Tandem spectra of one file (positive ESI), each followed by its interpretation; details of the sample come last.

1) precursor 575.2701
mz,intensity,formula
413.2177,72,C21H33O8+
269.1750,76,C15H25O4+
195.1380,42,C12H19O2+
127.0391,35,C6H7O3+
97.0290,71,C5H5O2+
95.0862,36,C7H11+
93.0705,63,C7H9+
91.0548,47,C7H7+
85.0292,52,C4H5O2+
81.0706,100,C6H9+
81.0342,76,C5H5O+
79.0550,50,C6H7+
69.0344,61,C4H5O+
67.0552,67,C5H7+
Annotation?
Ion formula C27H43O13+; adduct and structure open. Estimated probability 0.93. CE 27.5.

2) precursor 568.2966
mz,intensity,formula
406.2439,49,C19H36NO8+
388.2331,26,C19H34NO7+
244.1911,100,C13H26NO3+
226.1804,50,C13H24NO2+
208.1699,38,C13H22NO+
149.1326,20,C11H17+
122.0969,11,C8H12N+
121.1016,13,C9H13+
109.1016,16,C8H13+
107.0861,24,C8H11+
95.0862,21,C7H11+
93.0706,20,C7H9+
85.0291,27,C4H5O2+
81.0706,14,C6H9+
What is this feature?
Ion formula C25H46NO13+; adduct and structure open. Estimated probability 0.98. CE 27.5.

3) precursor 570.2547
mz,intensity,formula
267.1228,6,C14H19O5+
249.1124,100,C14H17O4+
204.0781,4,
187.0754,7,C12H11O2+
159.0806,9,C11H11O+
131.0857,5,C10H11+
Best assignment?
Likely formula C27H36O12 ([M+NH4]+, ion C27H40NO12+). Estimated probability 1.00. CE 27.5.
Ranked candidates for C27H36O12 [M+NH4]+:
  23% Lyoniside, COc1cc(C2c3c(cc(OC)c(O)c3OC)CC(CO)C2COC2OCC(O)C(O)C2O)cc(OC)c1O
  6% COc1cc(C2c3c(cc(OC)c(O)c3OC)CC(COC3OCC(O)C(O)C3O)C2CO)cc(OC)c1O (in silico)
  71% other

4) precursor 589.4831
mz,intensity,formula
333.2425,46,C21H33O3+
313.2737,100,C19H37O3+
259.2059,96,C18H27O+
241.1950,40,C18H25+
147.1169,35,C11H15+
119.0859,46,C9H11+
105.0704,47,C8H9+
95.0862,37,C7H11+
93.0705,33,C7H9+
91.0549,43,C7H7+
81.0706,41,C6H9+
79.0550,33,C6H7+
67.0551,41,C5H7+
57.0708,41,C4H9+
Best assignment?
Likely formula C37H64O5 ([M+H]+, ion C37H65O5+). Class: Glycerolipids. Estimated probability 0.92. CE 27.5.

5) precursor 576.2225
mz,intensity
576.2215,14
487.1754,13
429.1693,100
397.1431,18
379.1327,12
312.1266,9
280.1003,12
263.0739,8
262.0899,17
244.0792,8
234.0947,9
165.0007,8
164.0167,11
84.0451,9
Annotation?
Not annotated. CE 27.5.

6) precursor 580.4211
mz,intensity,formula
545.3838,78,C33H53O6+ loss of H2O + NH3
335.2579,100,C21H35O3+
285.1700,46,C15H25O5+
211.1328,50,C12H19O3+
193.1227,31,C12H17O2+
107.0861,31,C8H11+
105.0703,30,C8H9+
95.0860,44,C7H11+
93.0706,54,C7H9+
91.0548,49,C7H7+
81.0706,67,C6H9+
81.0343,50,C5H5O+
79.0549,60,C6H7+
67.0551,81,C5H7+
Best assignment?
Likely formula C33H54O7 ([M+NH4]+, ion C33H58NO7+). Estimated probability 0.99. CE 27.5.

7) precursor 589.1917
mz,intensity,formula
323.1279,40,C20H19O4+
311.1281,10,C19H19O4+
291.1017,17,C19H15O3+
231.0807,14,C17H11O+
199.0756,15,C13H11O2+
175.0755,59,C11H11O2+
163.0754,17,C10H11O2+
161.0598,11,C10H9O2+
137.0598,100,C8H9O2+
127.0392,15,C6H7O3+
109.0289,11,C6H5O2+
85.0291,19,C4H5O2+
81.0342,13,C5H5O+
69.0343,13,C4H5O+
What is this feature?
Ion formula C29H33O13+; adduct and structure open. Estimated probability 0.99. CE 27.5.

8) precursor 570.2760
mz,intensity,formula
535.2385,32,C24H39O13+ loss of H2O + NH3
359.2066,100,C18H31O7+
285.1700,17,C15H25O5+
267.1594,38,C15H23O4+
165.1277,24,C11H17O+
147.1170,56,C11H15+
123.1170,17,C9H15+
119.0859,17,C9H11+
105.0704,22,C8H9+
95.0861,14,C7H11+
91.0548,17,C7H7+
85.0291,34,C4H5O2+
81.0706,51,C6H9+
67.0551,16,C5H7+
What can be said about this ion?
Likely formula C24H40O14 ([M+NH4]+, ion C24H44NO14+). Estimated probability 0.99. CE 27.5.

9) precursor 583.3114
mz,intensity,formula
583.3099,100,C30H47O11+ (precursor)
211.1330,39,C12H19O3+
193.1227,26,C12H17O2+
109.1016,65,C8H13+
105.0704,22,C8H9+
93.0704,20,C7H9+
91.0549,30,C7H7+
83.0863,22,C6H11+
81.0705,27,C6H9+
81.0342,92,C5H5O+
79.0549,29,C6H7+
69.0343,22,C4H5O+
67.0551,82,C5H7+
55.0552,24,C4H7+
What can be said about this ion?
Ion formula C30H47O11+; adduct and structure open. Estimated probability 0.99. CE 27.5.

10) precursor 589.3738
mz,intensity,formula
571.3636,90,C34H51O7+ loss of H2O
365.2325,27,C21H33O5+
291.1956,100,C18H27O3+
281.1747,46,C16H25O4+
119.0858,29,C9H11+
105.0703,38,C8H9+
95.0862,26,C7H11+
93.0704,56,C7H9+
91.0549,51,C7H7+
81.0706,49,C6H9+
79.0550,72,C6H7+
69.0707,28,C5H9+
67.0551,51,C5H7+
55.0551,32,C4H7+
Best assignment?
Ion formula C34H53O8+; adduct and structure open. Estimated probability 0.95. CE 27.5.

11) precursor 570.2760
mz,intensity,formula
535.2386,33,C24H39O13+ loss of H2O + NH3
359.2064,100,C18H31O7+
285.1699,15,C15H25O5+
267.1593,39,C15H23O4+
165.1276,24,C11H17O+
147.1169,49,C11H15+
123.1170,17,C9H15+
121.1014,13,C9H13+
119.0859,18,C9H11+
105.0704,20,C8H9+
91.0548,16,C7H7+
85.0291,17,C4H5O2+
81.0706,42,C6H9+
67.0551,16,C5H7+
Best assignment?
Likely formula C24H40O14 ([M+NH4]+, ion C24H44NO14+). Estimated probability 0.99. CE 27.5.

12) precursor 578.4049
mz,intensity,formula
543.3684,51,C33H51O6+ loss of H2O + NH3
335.2581,100,C21H35O3+
283.1540,38,C15H23O5+
227.1279,51,C12H19O4+
163.1120,34,C11H15O+
145.1013,21,C11H13+
135.1170,30,C10H15+
121.1015,17,C9H13+
107.0860,26,C8H11+
95.0861,44,C7H11+
93.0705,41,C7H9+
81.0706,37,C6H9+
79.0550,32,C6H7+
67.0551,36,C5H7+
Annotation?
Likely formula C33H52O7 ([M+NH4]+, ion C33H56NO7+). Estimated probability 0.98. CE 27.5.

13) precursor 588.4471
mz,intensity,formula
503.3734,39,C31H51O5+ loss of CH11NO3
311.2582,54,C19H35O3+
267.1593,100,C15H23O4+
193.1224,16,C12H17O2+
97.1016,10,C7H13+
95.0498,13,C6H7O+
91.0548,10,C7H7+
83.0863,25,C6H11+
81.0706,11,C6H9+
81.0342,42,C5H5O+
69.0707,16,C5H9+
67.0551,10,C5H7+
57.0344,11,C3H5O+
55.0551,14,C4H7+
What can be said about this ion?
Likely formula C32H58O8 ([M+NH4]+, ion C32H62NO8+). Estimated probability 0.92. CE 27.5.

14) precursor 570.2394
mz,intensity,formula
249.0607,9,C9H13O8+
231.0500,17,C9H11O7+
159.0290,11,C6H7O5+
145.0497,14,C6H9O4+
141.0183,15,C6H5O4+
127.0392,39,C6H7O3+
109.0288,19,C6H5O2+
105.0187,35,C3H5O4+
97.0290,21,C5H5O2+
87.0083,20,C3H3O3+
85.0291,100,C4H5O2+
81.0342,15,C5H5O+
69.0707,12,C5H9+
69.0343,20,C4H5O+
Which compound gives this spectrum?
Likely formula C23H36O15 ([M+NH4]+, ion C23H40NO15+). Estimated probability 0.94. CE 27.5.

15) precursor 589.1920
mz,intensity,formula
323.1279,33,C20H19O4+
311.1278,45,C19H19O4+
291.1016,18,C19H15O3+
279.1018,15,C18H15O3+
251.1068,19,C17H15O2+
231.0807,12,C17H11O+
219.0808,13,C16H11O+
187.0757,10,C12H11O2+
175.0756,27,C11H11O2+
161.0599,18,C10H9O2+
137.0598,100,C8H9O2+
127.0393,15,C6H7O3+
85.0291,18,C4H5O2+
81.0342,10,C5H5O+
Identity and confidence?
Ion formula C29H33O13+; adduct and structure open. Estimated probability 0.99. CE 27.5.

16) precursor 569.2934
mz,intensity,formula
569.2938,22,C27H46NaO11+ (precursor)
551.2827,10,C27H44NaO10+ loss of H2O
483.2205,100,C22H36NaO10+ loss of C5H10O
Identity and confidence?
Likely formula C27H46O11 ([M+Na]+, ion C27H46NaO11+). Estimated probability 0.97. CE 27.5.

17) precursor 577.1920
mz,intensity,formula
269.0809,100,C16H13O4+
254.0576,10,C15H10O4+•
226.0625,9,
Which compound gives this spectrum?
Ion formula C28H33O13+; adduct and structure open. Estimated probability 1.00. CE 27.5.

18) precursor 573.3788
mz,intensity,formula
573.3768,94,C34H53O7+ (precursor)
555.3677,55,C34H51O6+ loss of H2O
293.2112,75,C18H29O3+
281.1751,53,C16H25O4+
275.2005,74,C18H27O2+
147.1169,46,C11H15+
119.0859,52,C9H11+
105.0703,76,C8H9+
95.0861,63,C7H11+
93.0705,99,C7H9+
91.0549,96,C7H7+
81.0706,100,C6H9+
79.0550,100,C6H7+
67.0551,98,C5H7+
What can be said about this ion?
Ion formula C34H53O7+; adduct and structure open. Estimated probability 0.95. CE 27.5.

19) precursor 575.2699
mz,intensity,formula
413.2174,68,C21H33O8+
269.1751,70,C15H25O4+
195.1381,39,C12H19O2+
127.0393,48,C6H7O3+
107.0860,40,C8H11+
97.0290,75,C5H5O2+
95.0861,50,C7H11+
93.0705,60,C7H9+
85.0291,65,C4H5O2+
81.0706,100,C6H9+
81.0342,77,C5H5O+
79.0549,40,C6H7+
69.0343,75,C4H5O+
67.0551,65,C5H7+
Annotation?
Ion formula C27H43O13+; adduct and structure open. Estimated probability 0.93. CE 27.5.

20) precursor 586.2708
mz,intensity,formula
249.0608,9,C9H13O8+
231.0501,18,C9H11O7+
189.0394,7,C7H9O6+
159.0290,11,C6H7O5+
145.0497,15,C6H9O4+
141.0183,16,C6H5O4+
127.0392,41,C6H7O3+
109.0288,16,C6H5O2+
105.0187,36,C3H5O4+
97.0290,18,C5H5O2+
87.0083,18,C3H3O3+
85.0291,100,C4H5O2+
81.0342,12,C5H5O+
69.0343,16,C4H5O+
Which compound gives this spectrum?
Likely formula C24H40O15 ([M+NH4]+, ion C24H44NO15+). Estimated probability 0.96. CE 27.5.

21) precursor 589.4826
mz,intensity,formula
333.2425,53,C21H33O3+
313.2738,100,C19H37O3+
259.2058,93,C18H27O+
241.1952,36,C18H25+
147.1170,44,C11H15+
133.1014,41,C10H13+
119.0859,47,C9H11+
105.0704,56,C8H9+
95.0861,46,C7H11+
93.0705,43,C7H9+
91.0549,53,C7H7+
81.0706,46,C6H9+
67.0551,45,C5H7+
57.0708,45,C4H9+
What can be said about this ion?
Likely formula C37H64O5 ([M+H]+, ion C37H65O5+). Class: Glycerolipids. Estimated probability 0.92. CE 27.5.

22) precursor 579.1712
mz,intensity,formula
447.1289,16,C22H23O10+
285.0757,100,C16H13O5+
270.0524,8,
242.0574,7,
Annotation?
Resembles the [M+H]+ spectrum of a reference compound (COc1cc(O)c2c(=O)c(OC3OC(CO)C(O)C(O)C3OC3OCC(O)C(O)C3O)c(-c3ccc(O)c(O)c3)oc2c1, m/z 611.1607); the precursor differs by -O2. Ion C27H31O14+, neutral C27H30O14. Most simply two oxygens fewer, position undetermined. Treat the relationship as a lead only. CE 27.5.

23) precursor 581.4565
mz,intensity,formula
581.4571,100,C38H61O4+ (precursor)
549.4301,16,C37H57O3+ loss of CH4O
157.1013,15,C12H13+
145.1012,16,C11H13+
143.0855,16,C11H11+
131.0857,19,C10H11+
119.0859,17,C9H11+
105.0703,18,C8H9+
95.0861,25,C7H11+
93.0704,18,C7H9+
91.0549,17,C7H7+
81.0706,26,C6H9+
79.0549,15,C6H7+
67.0551,22,C5H7+
Which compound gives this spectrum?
Ion formula C38H61O4+; adduct and structure open. Estimated probability 0.93. CE 27.5.

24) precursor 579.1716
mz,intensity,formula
285.0758,100,C16H13O5+
270.0524,10,
242.0574,10,C14H10O4+•
Which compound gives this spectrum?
Ion formula C27H31O14+; adduct and structure open. Estimated probability 1.00. CE 27.5.

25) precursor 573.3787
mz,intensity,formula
555.3679,57,C34H51O6+ loss of H2O
313.2737,58,C19H37O3+
281.1748,53,C16H25O4+
275.2006,82,C18H27O2+
147.1168,46,C11H15+
119.0857,45,C9H11+
107.0860,49,C8H11+
105.0703,80,C8H9+
95.0861,47,C7H11+
93.0704,88,C7H9+
91.0548,93,C7H7+
81.0706,79,C6H9+
79.0549,100,C6H7+
67.0551,81,C5H7+
What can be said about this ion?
Ion formula C34H53O7+; adduct and structure open. Estimated probability 0.95. CE 27.5.

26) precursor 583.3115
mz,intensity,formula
583.3135,100,C30H47O11+ (precursor)
421.2587,27,C24H37O6+
211.1328,35,C12H19O3+
193.1223,24,C12H17O2+
109.1016,69,C8H13+
95.0498,31,C6H7O+
93.0704,24,C7H9+
91.0549,30,C7H7+
85.0292,28,C4H5O2+
81.0706,34,C6H9+
81.0342,99,C5H5O+
79.0549,33,C6H7+
67.0551,99,C5H7+
55.0552,26,C4H7+
Which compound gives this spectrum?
Ion formula C30H47O11+; adduct and structure open. Estimated probability 0.99. CE 27.5.

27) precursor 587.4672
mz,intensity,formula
587.4670,100,C37H63O5+ (precursor)
275.2007,72,C18H27O2+
133.1013,30,C10H13+
119.0859,27,C9H11+
105.0704,51,C8H9+
95.0861,42,C7H11+
93.0705,28,C7H9+
91.0548,36,C7H7+
81.0706,52,C6H9+
79.0550,27,C6H7+
71.0863,18,C5H11+
69.0707,30,C5H9+
67.0551,42,C5H7+
57.0708,30,C4H9+
Which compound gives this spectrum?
Ion formula C37H63O5+; adduct and structure open. Estimated probability 0.95. CE 27.5.

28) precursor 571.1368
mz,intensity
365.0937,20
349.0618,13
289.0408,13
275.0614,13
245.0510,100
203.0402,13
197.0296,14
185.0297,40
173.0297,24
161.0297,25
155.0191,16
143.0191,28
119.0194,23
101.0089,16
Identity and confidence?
Not annotated. CE 27.5.

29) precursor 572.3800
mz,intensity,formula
133.1015,39,C10H13+
131.0857,38,C10H11+
119.0858,46,C9H11+
107.0859,43,C8H11+
105.0704,67,C8H9+
95.0861,46,C7H11+
95.0498,38,C6H7O+
93.0705,95,C7H9+
91.0549,85,C7H7+
81.0706,87,C6H9+
81.0342,51,C5H5O+
79.0550,80,C6H7+
67.0551,100,C5H7+
55.0552,49,C4H7+
Which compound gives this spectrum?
Likely formula C30H50O9 ([M+NH4]+, ion C30H54NO9+). Estimated probability 0.94. CE 27.5.
Ranked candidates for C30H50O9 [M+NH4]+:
  9% CCC(O)C(C)C1OC1CC(C)(O)C=CC=C(C)C1OC(=O)CC(O)CCC(C)(O)C(OC(C)=O)CCC1C
  4% CCC(O)C(C)(O)C1OC1CC(C)C=CC=C(C)C1OC(=O)CC(O)CCC(C)(O)C(OC(C)=O)CCC1C
  3% CCC(O)C(C)C(O)C(O)CC(C)C=CC=C(C)C1OC(=O)CC(O)CCC(C)(O)C(OC(C)=O)C=CC1C
  84% other

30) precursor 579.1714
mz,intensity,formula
285.0757,100,C16H13O5+
270.0523,10,
242.0574,10,C14H10O4+•
Identity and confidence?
Ion formula C27H31O14+; adduct and structure open. Estimated probability 1.00. CE 27.5.

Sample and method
Species named by the depositors: Robinia pseudoacacia
Acquired on: Q Exactive
Project: Reference metabolome of Robinia pseudoacacia, several tissues, redundant spectra removed
